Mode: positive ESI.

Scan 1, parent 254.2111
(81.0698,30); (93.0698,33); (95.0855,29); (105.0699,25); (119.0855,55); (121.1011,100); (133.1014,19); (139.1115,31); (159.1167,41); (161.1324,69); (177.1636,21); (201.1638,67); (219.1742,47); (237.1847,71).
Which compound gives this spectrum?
Assigned ions: 237.1847 C15H25O2+, 219.1742 C15H23O+, 201.1638 C15H21+, 161.1324 C12H17+, 121.1011 C9H13+, 119.0855 C9H11+. Composition C15H28NO2+; not identified further. Confidence 1.00. It comes off at 6.7 min.

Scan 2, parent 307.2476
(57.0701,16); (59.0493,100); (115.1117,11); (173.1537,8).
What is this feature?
Fragment formulas: 59.0493 C3H7O+, 57.0701 C4H9+. Ion C16H35O5+, likely [M+H]+ of C16H34O5; structure open. Class: Organooxygen compounds. Confidence 0.99. It comes off at 6.7 min.
Ranked candidates for C16H34O5 [M+H]+: CCCCOCC(C)OCC(C)OCC(C)OCC(C)O 30% | 3-[3-[3-(3-butoxypropoxy)propoxy]propoxy]propan-1-ol, CCCCOCCCOCCCOCCCOCCCO 24% | 2-[2-[2-(2-butoxypropoxy)propoxy]propoxy]propan-1-ol, CCCCOC(C)COC(C)COC(C)COC(C)CO 5% | other 41%

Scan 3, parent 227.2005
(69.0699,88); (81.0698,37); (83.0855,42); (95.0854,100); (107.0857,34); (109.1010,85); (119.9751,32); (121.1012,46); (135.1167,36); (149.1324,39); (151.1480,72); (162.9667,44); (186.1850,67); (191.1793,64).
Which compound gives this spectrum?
Ion C14H27O2+, likely [M+H]+ of C14H26O2; structure open. Confidence 0.91. It comes off at 6.8 min.

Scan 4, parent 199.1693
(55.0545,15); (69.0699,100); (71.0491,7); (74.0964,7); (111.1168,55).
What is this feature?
Composition C12H23O2+; not identified further. Confidence 1.00. It comes off at 6.8 min.

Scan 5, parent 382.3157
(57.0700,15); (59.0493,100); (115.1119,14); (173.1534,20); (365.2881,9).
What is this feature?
Ion C19H44NO6+, likely [M+NH4]+ of C19H40O6; structure open. Class: Organooxygen compounds. Confidence 0.98. It comes off at 7.1 min.
Ranked candidates for C19H40O6 [M+NH4]+: 5,8,11,14-tetramethyl-4,7,10,13,16-pentaoxaicosan-2-ol, CCCCOCC(C)OCC(C)OCC(C)OCC(C)OCC(C)O 21% | CCCCOC(C)COC(C)COC(C)COC(C)COC(C)CO 10% | CC(C)COC(C)COC(C)COC(C)COC(C)COC(C)CO 6% | other 63%

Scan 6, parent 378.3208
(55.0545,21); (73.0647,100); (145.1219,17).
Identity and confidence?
Composition C20H44NO5+; not identified further. Confidence 0.98. It comes off at 7.5 min.
Ranked candidates: 1,6,11,16,21-pentaoxacyclopentacosane, C1CCOCCCCOCCCCOCCCCOCCCCOC1 as [M+NH4]+ 49% | 4-[4-[4-[4-(4-aminobutoxy)butoxy]butoxy]butoxy]butan-1-ol, NCCCCOCCCCOCCCCOCCCCOCCCCO as [M+H]+ 6% | other 45%

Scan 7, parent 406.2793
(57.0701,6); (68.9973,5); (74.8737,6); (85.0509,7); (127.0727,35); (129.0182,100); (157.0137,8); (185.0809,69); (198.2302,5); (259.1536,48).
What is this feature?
Main product ions: 185.0809 C9H13O4+, 129.0182 C5H5O4+. Ion C20H40NO7+, likely [M+NH4]+ of C20H36O7; structure open. Class: Carboxylic acids and derivatives. Confidence 0.97. It comes off at 7.7 min.
Ranked candidates for C20H36O7 [M+NH4]+: CCCCCCOC(=O)C(O)(CC(=O)OCCCC)CC(=O)OCCCC 28% | CCCCCCOC(=O)CC(O)(CC(=O)OCCCC)C(=O)OCCCC (in silico) 15% | tributyl 2-ethoxypropane-1,2,3-tricarboxylate, CCCCOC(=O)CC(CC(=O)OCCCC)(OCC)C(=O)OCCCC 4% | other 53%

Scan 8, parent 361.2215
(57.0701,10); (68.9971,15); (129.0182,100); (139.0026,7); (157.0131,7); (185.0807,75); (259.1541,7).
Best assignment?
Level 2: Tributyl citrate | C18H32O7 | [M+H]+ | CCCCOC(=O)CC(O)(CC(=O)OCCCC)C(=O)OCCCC. It comes off at 7.7 min.

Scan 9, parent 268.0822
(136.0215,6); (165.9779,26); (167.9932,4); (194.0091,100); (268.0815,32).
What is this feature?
Peaks explained: 194.0091 C9H8NS2+, 165.9779 C7H4NS2+. Ion C13H18NOS2+, likely [M+H]+ of C13H17NOS2; structure open. Confidence 0.88. It comes off at 7.9 min.

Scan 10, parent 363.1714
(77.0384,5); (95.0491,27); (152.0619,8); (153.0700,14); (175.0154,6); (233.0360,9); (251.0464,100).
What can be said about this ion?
Neutral formula C20H27O4P ([M+H]+); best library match 2-Ethylhexyl diphenyl phosphate, SMILES CCCCC(CC)COP(=O)(Oc1ccccc1)Oc1ccccc1. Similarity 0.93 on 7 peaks. It comes off at 8.3 min.

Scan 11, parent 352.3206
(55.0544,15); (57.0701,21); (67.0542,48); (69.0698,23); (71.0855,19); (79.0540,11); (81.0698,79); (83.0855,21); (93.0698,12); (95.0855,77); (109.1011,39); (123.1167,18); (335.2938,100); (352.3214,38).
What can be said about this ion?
Composition C22H42NO2+; not identified further. Class: Fatty Acyls. Confidence 1.00. It comes off at 8.3 min.

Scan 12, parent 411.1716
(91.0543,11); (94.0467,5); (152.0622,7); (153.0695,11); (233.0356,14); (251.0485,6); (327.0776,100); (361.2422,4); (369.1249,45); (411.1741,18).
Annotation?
Fragment formulas: 369.1249 C21H22O4P+, 327.0776 C18H16O4P+. Level 2: Bis(2-isopropylphenyl) phenyl phosphate | C24H27O4P | [M+H]+ | CC(C)c1ccccc1OP(=O)(Oc1ccccc1)Oc1ccccc1C(C)C Regioisomers cannot be ruled out by MS2. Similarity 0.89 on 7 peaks. It comes off at 8.5 min.

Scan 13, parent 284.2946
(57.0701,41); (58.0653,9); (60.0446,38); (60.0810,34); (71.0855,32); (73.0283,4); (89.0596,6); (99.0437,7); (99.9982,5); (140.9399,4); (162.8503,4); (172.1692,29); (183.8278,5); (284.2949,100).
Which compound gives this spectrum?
Ion C18H38NO+, likely [M+H]+ of C18H37NO; structure open. Confidence 0.94. It comes off at 8.7 min.

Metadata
Instrument: Q Exactive
Run type: blank
Project: BAAT knockout mouse metabolome
Tags: Mouse, bile acid, BAAT
